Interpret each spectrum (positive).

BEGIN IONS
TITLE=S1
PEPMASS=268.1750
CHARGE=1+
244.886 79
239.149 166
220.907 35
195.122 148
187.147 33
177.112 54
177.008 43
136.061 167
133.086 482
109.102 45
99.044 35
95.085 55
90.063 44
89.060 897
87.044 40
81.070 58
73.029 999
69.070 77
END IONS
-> The ion is C11H26NO6+. Estimated probability 0.96. Retention time: 0.1 min.
Candidates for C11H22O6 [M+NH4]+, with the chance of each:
  0.25 3-[2-[2-[2-(2-hydroxyethoxy)ethoxy]ethoxy]ethoxy]propanal, O=CCCOCCOCCOCCOCCO
  0.06 CCOCCOCCOCCOCCOC=O (in silico)
  0.03 2-[2-[2-[2-(oxiran-2-ylmethoxy)ethoxy]ethoxy]ethoxy]ethanol, OCCOCCOCCOCCOCC1CO1
  0.66 none of these
Peak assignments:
  69.070 C5H9+
  73.029 C3H5O2+
  81.070 C6H9+
  87.044 C4H7O2+
  89.060 C4H9O2+
  95.085 C7H11+
  109.102 C8H13+
  177.112 C8H17O4+ loss of C3H9NO2
  195.122 C8H19O5+ loss of C3H7NO
  239.149 C10H23O6+ loss of CH3N

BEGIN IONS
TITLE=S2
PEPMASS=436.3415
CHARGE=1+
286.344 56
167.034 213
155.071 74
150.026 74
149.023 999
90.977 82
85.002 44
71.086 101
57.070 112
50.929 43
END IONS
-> Likely formula C26H42O4 ([M+NH4]+, ion C26H46NO4+). Estimated probability 0.91. Retention time: 0.1 min.
Candidates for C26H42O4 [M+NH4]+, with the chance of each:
  0.11 Dinonyl phthalate, CCCCCCCCCOC(=O)c1ccccc1C(=O)OCCCCCCCCC
  0.05 Octyl decyl phthalate, CCCCCCCCCCOC(=O)c1ccccc1C(=O)OCCCCCCCC
  0.04 1-O-heptyl 2-O-undecyl benzene-1,2-dicarboxylate, CCCCCCCCCCCOC(=O)c1ccccc1C(=O)OCCCCCCC
  0.03 bis(2-ethylheptyl) benzene-1,2-dicarboxylate, CCCCCC(CC)COC(=O)c1ccccc1C(=O)OCC(CC)CCCCC
  0.77 none of these
Peak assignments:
  57.070 C4H9+
  71.086 C5H11+
  149.023 C8H5O3+
  155.071 C8H11O3+
  167.034 C8H7O4+

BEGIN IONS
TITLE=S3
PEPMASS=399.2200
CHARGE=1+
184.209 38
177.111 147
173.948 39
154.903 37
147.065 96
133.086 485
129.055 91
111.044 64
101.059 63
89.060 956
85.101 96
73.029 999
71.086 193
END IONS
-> Likely formula C17H34O10 ([M+H]+, ion C17H35O10+). Estimated probability 0.92. Retention time: 0.1 min.
Candidates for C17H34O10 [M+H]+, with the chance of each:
  0.17 O=COCCOCCOCCOCCOCCOCCOCCOCCO (in silico)
  0.15 O=C(O)CCOCCOCCOCCOCCOCCOCCOCCO
  0.68 none of these
Peak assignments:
  71.086 C5H11+
  73.029 C3H5O2+
  85.101 C6H13+
  89.060 C4H9O2+
  101.059 C5H9O2+
  111.044 C6H7O2+
  129.055 C6H9O3+
  147.065 C6H11O4+
  177.111 C8H17O4+

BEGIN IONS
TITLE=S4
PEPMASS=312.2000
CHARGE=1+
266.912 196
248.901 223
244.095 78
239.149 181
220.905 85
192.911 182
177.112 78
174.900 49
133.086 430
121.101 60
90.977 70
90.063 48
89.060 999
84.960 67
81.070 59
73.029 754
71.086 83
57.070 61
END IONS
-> Likely formula C13H26O7 ([M+NH4]+, ion C13H30NO7+). Estimated probability 0.90. Retention time: 0.1 min.
Candidates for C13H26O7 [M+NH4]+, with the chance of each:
  0.17 O=CCCOCCOCCOCCOCCOCCO (in silico)
  0.06 OCCOCCOCCOCCOCCOCC1CO1
  0.77 none of these
Peak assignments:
  57.070 C4H9+
  71.086 C5H11+
  73.029 C3H5O2+
  81.070 C6H9+
  89.060 C4H9O2+
  121.101 C9H13+
  177.112 C8H17O4+
  239.149 C10H23O6+ loss of C3H7NO

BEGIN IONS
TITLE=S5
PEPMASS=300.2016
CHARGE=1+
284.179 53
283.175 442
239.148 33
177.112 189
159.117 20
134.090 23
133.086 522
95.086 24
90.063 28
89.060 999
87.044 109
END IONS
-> C12H26O7, seen as [M+NH4]+; assigned to Hexaethylene glycol, OCCOCCOCCOCCOCCOCCO. Likely class: Organooxygen compounds. Estimated probability 0.93. Retention time: 0.2 min.
Candidates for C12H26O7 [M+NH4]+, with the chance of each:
  0.93 Hexaethylene glycol, OCCOCCOCCOCCOCCOCCO
  0.07 none of these
Peak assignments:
  87.044 C4H7O2+
  89.060 C4H9O2+ (piece *CCOCCO)
  283.175 C12H27O7+ loss of NH3

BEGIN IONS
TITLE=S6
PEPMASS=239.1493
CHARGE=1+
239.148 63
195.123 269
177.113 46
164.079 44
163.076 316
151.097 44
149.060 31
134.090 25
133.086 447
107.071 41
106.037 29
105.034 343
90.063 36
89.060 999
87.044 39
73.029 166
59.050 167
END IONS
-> The ion is C10H23O6+. Possibly formed in the source. Estimated probability 1.00. Retention time: 0.2 min.
Peak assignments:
  59.050 C3H7O+
  73.029 C3H5O2+
  89.060 C4H9O2+
  105.034 C7H5O+
  107.071 C4H11O3+
  151.097 C6H15O4+ loss of C4H8O2
  177.113 C8H17O4+ loss of C2H6O2
  195.123 C8H19O5+ loss of C2H4O
  239.148 precursor

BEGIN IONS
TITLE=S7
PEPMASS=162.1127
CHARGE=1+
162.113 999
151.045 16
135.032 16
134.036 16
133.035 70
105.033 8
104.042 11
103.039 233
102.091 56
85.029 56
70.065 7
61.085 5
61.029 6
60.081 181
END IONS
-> The ion is C7H16NO3+. Estimated probability 1.00. Retention time: 0.3 min.
Peak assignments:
  60.081 C3H10N+
  85.029 C4H5O2+ loss of C3H11NO
  102.091 C5H12NO+ loss of C2H4O2
  103.039 C4H7O3+ loss of C3H9N
  162.113 precursor

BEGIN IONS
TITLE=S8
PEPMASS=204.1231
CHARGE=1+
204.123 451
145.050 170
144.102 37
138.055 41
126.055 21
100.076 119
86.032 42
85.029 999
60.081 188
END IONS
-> [M]+ of Acetylcarnitine (C9H18NO4); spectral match. CC(=O)OC(CC(=O)O)C[N+](C)(C)C Lipid shorthand: CAR 2:0. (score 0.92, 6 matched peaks). Retention time: 0.3 min.
Peak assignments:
  60.081 C3H10N+ protonated trimethylamine
  85.029 C4H5O2+ acylcarnitine marker
  144.102 C7H14NO2+ loss of C2H4O2
  145.050 C6H9O4+ (piece *CC(CC(=O)O)OC(C)=O)
  204.123 precursor

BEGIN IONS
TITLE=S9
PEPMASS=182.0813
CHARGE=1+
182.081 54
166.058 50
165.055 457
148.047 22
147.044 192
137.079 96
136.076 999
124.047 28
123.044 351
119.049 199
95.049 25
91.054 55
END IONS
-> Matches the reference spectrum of Tyrosine. Formula C9H11NO3, ion [M+H]+, structure NC(Cc1ccc(O)cc1)C(=O)O. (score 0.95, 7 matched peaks). Retention time: 0.4 min.
Peak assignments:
  91.054 C7H7+ loss of C2H5NO3
  95.049 C6H7O+ loss of C3H5NO2
  119.049 C8H7O+ loss of CH5NO2
  123.044 C7H7O2+ loss of C2H5NO
  136.076 C8H10NO+ loss of CH2O2
  147.044 C9H7O2+ loss of H2O + NH3
  165.055 C9H9O3+ loss of NH3
  182.081 precursor

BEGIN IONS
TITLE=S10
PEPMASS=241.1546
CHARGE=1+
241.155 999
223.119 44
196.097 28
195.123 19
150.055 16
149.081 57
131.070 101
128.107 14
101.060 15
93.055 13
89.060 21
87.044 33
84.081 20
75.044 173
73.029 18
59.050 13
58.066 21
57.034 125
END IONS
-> The ion is C12H21N2O3+. Estimated probability 0.97. Retention time: 0.4 min.
Peak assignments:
  57.034 C3H5O+
  58.066 C3H8N+
  59.050 C3H7O+
  73.029 C3H5O2+
  75.044 C3H7O2+
  84.081 C5H10N+
  87.044 C4H7O2+
  93.055 C3H9O3+
  101.060 C5H9O2+
  128.107 C7H14NO+
  131.070 C6H11O3+
  196.097 C10H14NO3+ loss of C2H7N
  241.155 precursor

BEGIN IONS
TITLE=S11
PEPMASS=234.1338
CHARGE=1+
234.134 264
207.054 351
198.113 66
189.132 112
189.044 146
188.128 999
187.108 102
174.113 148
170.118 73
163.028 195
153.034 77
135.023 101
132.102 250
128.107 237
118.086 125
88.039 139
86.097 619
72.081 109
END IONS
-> Likely formula C10H19NO5 ([M+H]+, ion C10H20NO5+). Estimated probability 0.98. Retention time: 0.4 min.
Candidates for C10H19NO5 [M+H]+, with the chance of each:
  0.11 CC(C)CC(NCC(O)CC(=O)O)C(=O)O (in silico)
  0.03 CC(C)CC(NC(=O)CC(O)CO)C(=O)O (in silico)
  0.86 none of these
Peak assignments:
  72.081 C4H10N+
  86.097 C5H12N+
  88.039 C3H6NO2+
  118.086 C5H12NO2+
  128.107 C7H14NO+
  132.102 C6H14NO2+
  170.118 C9H16NO2+ loss of CH2O2 + H2O
  174.113 C8H16NO3+ loss of C2H4O2
  188.128 C9H18NO3+ loss of CH2O2
  198.113 C10H16NO3+ loss of 2 H2O
  234.134 precursor

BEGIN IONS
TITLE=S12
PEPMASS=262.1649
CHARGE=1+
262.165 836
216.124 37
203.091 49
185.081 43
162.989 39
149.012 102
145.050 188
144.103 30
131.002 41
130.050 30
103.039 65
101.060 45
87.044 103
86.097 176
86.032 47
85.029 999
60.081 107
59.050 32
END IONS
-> Fragments are those of a acylcarnitine. Mass fits CAR 5:0;O, C12H23NO5, as [M+H]+. Retention time: 0.4 min.
Peak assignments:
  60.081 C3H10N+
  85.029 C4H5O2+
  86.097 C5H12N+
  87.044 C4H7O2+
  101.060 C5H9O2+
  103.039 C4H7O3+
  145.050 C6H9O4+
  185.081 C9H13O4+ loss of C3H11NO
  203.091 C9H15O5+ loss of C3H9N
  262.165 precursor

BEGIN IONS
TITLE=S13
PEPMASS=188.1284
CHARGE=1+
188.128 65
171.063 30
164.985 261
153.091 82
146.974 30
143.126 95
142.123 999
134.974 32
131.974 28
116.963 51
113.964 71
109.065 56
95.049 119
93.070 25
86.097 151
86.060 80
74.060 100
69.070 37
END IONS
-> The ion is C9H18NO3+. Possibly formed in the source. Estimated probability 1.00. Retention time: 0.5 min.
Peak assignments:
  74.060 C3H8NO+
  86.060 C4H8NO+
  86.097 C5H12N+
  95.049 C6H7O+ loss of C3H11NO2
  109.065 C7H9O+ loss of C2H9NO2
  142.123 C8H16NO+ loss of CH2O2
  153.091 C9H13O2+ loss of H2O + NH3
  188.128 precursor

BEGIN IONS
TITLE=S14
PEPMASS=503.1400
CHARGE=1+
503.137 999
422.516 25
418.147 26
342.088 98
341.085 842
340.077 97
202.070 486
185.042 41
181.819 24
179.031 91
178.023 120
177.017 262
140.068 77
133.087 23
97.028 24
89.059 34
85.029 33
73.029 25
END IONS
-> Likely formula C19H28O14 ([M+Na]+, ion C19H28NaO14+). Likely class: Organooxygen compounds. Estimated probability 0.98. Retention time: 0.5 min.
Peak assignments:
  89.059 C4H9O2+
  177.017 C7H6NaO4+
  178.023 C7H7NaO4+•
  179.031 C7H8NaO4+
  185.042 C6H10NaO5+
  340.077 C13H17NaO9+•
  341.085 C13H18NaO9+
  503.137 precursor

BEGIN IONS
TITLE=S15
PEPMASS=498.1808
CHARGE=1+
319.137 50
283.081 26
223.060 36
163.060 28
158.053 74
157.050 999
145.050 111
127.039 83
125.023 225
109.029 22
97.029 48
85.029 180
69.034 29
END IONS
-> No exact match. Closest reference: Orcinol gentiobioside, Cc1cc(O)cc(OC2OC(COC3OC(CO)C(O)C(O)C3O)C(O)C(O)C2O)c1 ([M+NH4]+ 466.1919), shifted by +31.9898 (+O2). 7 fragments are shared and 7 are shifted. So [M+NH4]+ of C19H28O14. Most simply two more oxygens, position undetermined. The link is tentative. Retention time: 0.5 min.
Peak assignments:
  69.034 C4H5O+
  85.029 C4H5O2+
  97.029 C5H5O2+
  109.029 C6H5O2+
  127.039 C6H7O3+
  145.050 C6H9O4+
  157.050 C7H9O4+
  163.060 C6H11O5+
  223.060 C11H11O5+

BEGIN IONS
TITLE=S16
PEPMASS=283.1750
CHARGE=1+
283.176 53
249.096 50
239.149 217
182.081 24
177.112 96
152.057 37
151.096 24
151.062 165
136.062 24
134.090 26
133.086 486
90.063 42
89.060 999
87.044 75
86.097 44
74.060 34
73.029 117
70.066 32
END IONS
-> [M+H]+ of C12H26O7. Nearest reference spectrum Hexaethylene glycol, OCCOCCOCCOCCOCCOCCO; the fit is partial, so an isomer is as likely. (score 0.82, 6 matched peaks). Retention time: 0.5 min.
Peak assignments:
  87.044 C4H7O2+
  89.060 C4H9O2+
  151.096 C6H15O4+
  177.112 C8H17O4+
  239.149 C10H23O6+ loss of C2H4O
  283.176 precursor

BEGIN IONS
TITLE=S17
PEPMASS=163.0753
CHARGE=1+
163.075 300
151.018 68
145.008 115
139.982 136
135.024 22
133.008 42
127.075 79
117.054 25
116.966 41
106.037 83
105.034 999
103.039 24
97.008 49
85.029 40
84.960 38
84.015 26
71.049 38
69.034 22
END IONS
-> The ion is C10H11O2+. Estimated probability 1.00. Retention time: 0.5 min.
Candidates, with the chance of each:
  0.30 Benzoylacetone, CC(=O)CC(=O)c1ccccc1 as [M+H]+
  0.04 2-hydroxypropyl benzoate, CC(O)COC(=O)c1ccccc1 as [M+H-H2O]+
  0.66 none of these
Peak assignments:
  85.029 C4H5O2+ loss of C6H6
  105.034 C7H5O+ loss of C3H6O
  163.075 precursor

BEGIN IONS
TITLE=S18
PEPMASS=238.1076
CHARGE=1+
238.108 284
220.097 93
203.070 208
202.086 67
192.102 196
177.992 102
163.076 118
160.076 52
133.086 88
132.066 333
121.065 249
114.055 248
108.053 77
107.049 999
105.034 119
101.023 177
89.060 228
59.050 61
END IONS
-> Likely formula C12H15NO4 ([M+H]+, ion C12H16NO4+). Estimated probability 0.95. Retention time: 0.6 min.
Candidates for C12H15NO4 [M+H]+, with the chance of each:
  0.44 5-amino-6-(4-hydroxyphenyl)-4-oxohexanoic acid, NC(Cc1ccc(O)cc1)C(=O)CCC(=O)O
  0.56 none of these
Peak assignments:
  59.050 C3H7O+
  89.060 C4H9O2+
  101.023 C4H5O3+
  105.034 C7H5O+
  107.049 C7H7O+
  114.055 C5H8NO2+
  121.065 C8H9O+
  132.066 C5H10NO3+
  160.076 C10H10NO+ loss of C2H6O3
  163.076 C10H11O2+ loss of C2H5NO2
  192.102 C11H14NO2+ loss of CH2O2
  202.086 C12H12NO2+ loss of 2 H2O
  203.070 C12H11O3+ loss of H2O + NH3
  220.097 C12H14NO3+ loss of H2O
  238.108 precursor

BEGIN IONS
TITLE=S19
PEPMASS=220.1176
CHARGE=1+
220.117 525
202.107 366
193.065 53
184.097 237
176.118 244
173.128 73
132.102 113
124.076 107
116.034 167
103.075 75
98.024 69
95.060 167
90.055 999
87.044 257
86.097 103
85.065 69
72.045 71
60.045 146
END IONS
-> [M+H]+ of C9H17NO5. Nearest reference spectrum pantothenic acid, CC(C)(CO)C(O)C(=O)NCCC(=O)O; the fit is partial, so an isomer is as likely. Retention time: 0.6 min.
Peak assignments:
  72.045 C3H6NO+
  85.065 C5H9O+
  86.097 C5H12N+
  90.055 C3H8NO2+
  98.024 C4H4NO2+
  103.075 C5H11O2+
  116.034 C4H6NO3+
  124.076 C7H10NO+ loss of C2H8O4
  184.097 C9H14NO3+ loss of 2 H2O
  202.107 C9H16NO4+ loss of H2O
  220.117 precursor

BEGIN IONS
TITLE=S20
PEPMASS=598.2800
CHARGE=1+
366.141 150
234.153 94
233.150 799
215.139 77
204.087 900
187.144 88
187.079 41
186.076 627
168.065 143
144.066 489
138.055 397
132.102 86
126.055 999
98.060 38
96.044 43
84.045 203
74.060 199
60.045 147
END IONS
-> Likely formula C24H43N3O14 ([M+H]+, ion C24H44N3O14+). Likely class: Organooxygen compounds. Estimated probability 1.00. Retention time: 0.6 min.
Candidates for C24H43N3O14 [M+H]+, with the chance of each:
  0.08 CCC(C)C(NC(=O)C(N)C(C)OC1OC(CO)C(O)C(OC2OC(CO)C(O)C(O)C2O)C1NC(C)=O)C(=O)O (in silico)
  0.04 CC(=O)NC1C(OC(C)C(N)C(=O)NC(CC(C)C)C(=O)O)OC(CO)C(O)C1OC1OC(CO)C(O)C(O)C1O (in silico)
  0.88 none of these
Peak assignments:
  60.045 C2H6NO+
  74.060 C3H8NO+
  84.045 C4H6NO+
  96.044 C5H6NO+
  126.055 C6H8NO2+
  132.102 C6H14NO2+
  138.055 C7H8NO2+
  144.066 C6H10NO3+
  168.065 C8H10NO3+
  186.076 C8H12NO4+
  187.144 C9H19N2O2+
  204.087 C8H14NO5+
  215.139 C10H19N2O3+
  233.150 C10H21N2O4+
  366.141 C14H24NO10+

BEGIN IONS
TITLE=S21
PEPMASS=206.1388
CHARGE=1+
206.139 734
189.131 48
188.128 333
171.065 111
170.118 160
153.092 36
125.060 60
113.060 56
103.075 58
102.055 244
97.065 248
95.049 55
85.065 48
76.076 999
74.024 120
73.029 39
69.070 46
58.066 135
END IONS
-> Formula C9H19NO4, ion [M+H]+. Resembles Dexpanthenol (CC(C)(CO)C(O)C(=O)NCCCO) but not peak for peak; possibly an isomer. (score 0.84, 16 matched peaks). Retention time: 0.6 min.
Peak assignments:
  58.066 C3H8N+
  69.070 C5H9+
  74.024 C2H4NO2+
  76.076 C3H10NO+
  85.065 C5H9O+
  95.049 C6H7O+
  102.055 C4H8NO2+
  103.075 C5H11O2+
  113.060 C6H9O2+ loss of C3H11NO2
  170.118 C9H16NO2+ loss of 2 H2O
  188.128 C9H18NO3+ loss of H2O
  206.139 precursor

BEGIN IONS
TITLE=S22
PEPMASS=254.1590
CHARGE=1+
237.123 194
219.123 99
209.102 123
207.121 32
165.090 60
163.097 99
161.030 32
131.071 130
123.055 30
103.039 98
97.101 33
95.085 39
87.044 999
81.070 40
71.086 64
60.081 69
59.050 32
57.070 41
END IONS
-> Likely formula C10H20O6 ([M+NH4]+, ion C10H24NO6+). Estimated probability 0.94. Retention time: 0.7 min.
Peak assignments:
  57.070 C4H9+
  71.086 C5H11+
  81.070 C6H9+
  87.044 C4H7O2+
  103.039 C4H7O3+
  131.071 C6H11O3+
  163.097 C7H15O4+ loss of C3H9NO2
  209.102 C8H17O6+ loss of C2H7N
  219.123 C10H19O5+ loss of H2O + NH3

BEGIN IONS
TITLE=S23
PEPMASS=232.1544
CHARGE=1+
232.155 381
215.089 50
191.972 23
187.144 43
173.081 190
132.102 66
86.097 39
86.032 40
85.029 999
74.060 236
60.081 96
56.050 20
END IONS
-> Level 3: CAR 4:0 | C11H21NO4 | [M+H]+. Branching and the place of the chain on the backbone are not determined. Retention time: 0.7 min.
Peak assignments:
  60.081 C3H10N+
  74.060 C3H8NO+
  85.029 C4H5O2+
  132.102 C6H14NO2+
  173.081 C8H13O4+ loss of C3H9N
  232.155 precursor

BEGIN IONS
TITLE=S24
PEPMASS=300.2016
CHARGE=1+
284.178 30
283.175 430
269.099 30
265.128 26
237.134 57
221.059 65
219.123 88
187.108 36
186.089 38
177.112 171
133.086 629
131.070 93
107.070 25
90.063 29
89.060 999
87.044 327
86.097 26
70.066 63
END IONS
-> C12H26O7, seen as [M+NH4]+; assigned to Hexaethylene glycol, OCCOCCOCCOCCOCCOCCO. Estimated probability 0.91. Retention time: 0.7 min.
Candidates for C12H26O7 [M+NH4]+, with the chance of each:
  0.91 Hexaethylene glycol, OCCOCCOCCOCCOCCOCCO
  0.09 none of these
Peak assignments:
  87.044 C4H7O2+
  89.060 C4H9O2+ (piece *CCOCCO)
  131.070 C6H11O3+
  219.123 C10H19O5+ loss of C2H11NO2
  237.134 C10H21O6+ (piece *OCCOCCOCCOCCOCCO)
  283.175 C12H27O7+ loss of NH3

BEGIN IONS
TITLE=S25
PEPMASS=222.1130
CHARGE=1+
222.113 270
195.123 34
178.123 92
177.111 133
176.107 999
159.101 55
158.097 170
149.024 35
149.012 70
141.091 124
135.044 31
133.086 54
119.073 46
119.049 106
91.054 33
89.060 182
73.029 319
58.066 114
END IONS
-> Likely formula C12H15NO3 ([M+H]+, ion C12H16NO3+). Estimated probability 0.91. Retention time: 0.7 min.
Peak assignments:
  58.066 C3H8N+
  73.029 C3H5O2+
  119.049 C8H7O+
  141.091 C8H13O2+ loss of C4H3NO
  158.097 C11H12N+ loss of CH2O2 + H2O
  176.107 C11H14NO+ loss of CH2O2
  178.123 C11H16NO+ loss of CO2
  222.113 precursor

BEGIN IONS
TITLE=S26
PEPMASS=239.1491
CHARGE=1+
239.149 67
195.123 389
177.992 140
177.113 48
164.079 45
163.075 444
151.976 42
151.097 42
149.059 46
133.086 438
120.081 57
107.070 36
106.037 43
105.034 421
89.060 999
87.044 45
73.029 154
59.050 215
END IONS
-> The ion is C10H23O6+. Possibly formed in the source. Estimated probability 0.97. Retention time: 0.8 min.
Peak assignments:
  59.050 C3H7O+
  73.029 C3H5O2+
  87.044 C4H7O2+
  89.060 C4H9O2+
  105.034 C7H5O+
  151.097 C6H15O4+ loss of C4H8O2
  177.113 C8H17O4+ loss of C2H6O2
  195.123 C8H19O5+ loss of C2H4O
  239.149 precursor

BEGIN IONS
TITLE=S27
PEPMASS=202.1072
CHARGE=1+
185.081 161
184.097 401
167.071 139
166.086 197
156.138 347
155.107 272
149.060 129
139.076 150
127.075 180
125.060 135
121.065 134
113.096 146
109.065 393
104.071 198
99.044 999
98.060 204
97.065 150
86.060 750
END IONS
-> The ion is C9H16NO4+. Estimated probability 1.00. Retention time: 0.8 min.
Peak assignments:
  86.060 C4H8NO+
  97.065 C6H9O+
  98.060 C5H8NO+
  99.044 C5H7O2+
  104.071 C4H10NO2+ loss of C5H6O2
  109.065 C7H9O+ loss of C2H7NO3
  113.096 C7H13O+ loss of C2H3NO3
  121.065 C8H9O+ loss of CH7NO3
  125.060 C7H9O2+ loss of C2H7NO2
  127.075 C7H11O2+ loss of C2H5NO2
  139.076 C8H11O2+ loss of CH5NO2
  149.060 C9H9O2+ loss of 2 H2O + NH3
  166.086 C9H12NO2+ loss of 2 H2O
  167.071 C9H11O3+ loss of H2O + NH3
  184.097 C9H14NO3+ loss of H2O
  185.081 C9H13O4+ loss of NH3

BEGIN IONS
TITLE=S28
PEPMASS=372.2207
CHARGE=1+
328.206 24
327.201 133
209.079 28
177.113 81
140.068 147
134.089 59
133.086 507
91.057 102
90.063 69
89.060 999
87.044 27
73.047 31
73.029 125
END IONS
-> Likely formula C15H30O9 ([M+NH4]+, ion C15H34NO9+). Estimated probability 0.95. Retention time: 0.9 min.
Candidates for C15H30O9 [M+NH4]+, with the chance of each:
  0.22 O=COCCOCCOCCOCCOCCOCCOCCO (in silico)
  0.05 O=C(O)CCOCCOCCOCCOCCOCCOCCO
  0.73 none of these
Peak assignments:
  73.029 C3H5O2+
  89.060 C4H9O2+
  177.113 C8H17O4+
  327.201 C14H31O8+ loss of CH3NO

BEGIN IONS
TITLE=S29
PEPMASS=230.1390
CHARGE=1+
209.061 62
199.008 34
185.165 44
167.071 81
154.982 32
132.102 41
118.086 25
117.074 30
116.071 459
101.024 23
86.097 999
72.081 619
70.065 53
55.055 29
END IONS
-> Likely formula C11H19NO4 ([M+H]+, ion C11H20NO4+). Estimated probability 0.92. Retention time: 1.0 min.
Peak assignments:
  70.065 C4H8N+
  72.081 C4H10N+
  86.097 C5H12N+
  116.071 C5H10NO2+
  132.102 C6H14NO2+ loss of C5H6O2
  167.071 C9H11O3+ loss of C2H9NO

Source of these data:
Source: Homo sapiens
Mass spectrometer: Q Exactive
Sample: extract: ethanol-water (9:1); material: feces; method: C18 reverse phase, positive ESI, Q Exactive; time: day 6
Accession: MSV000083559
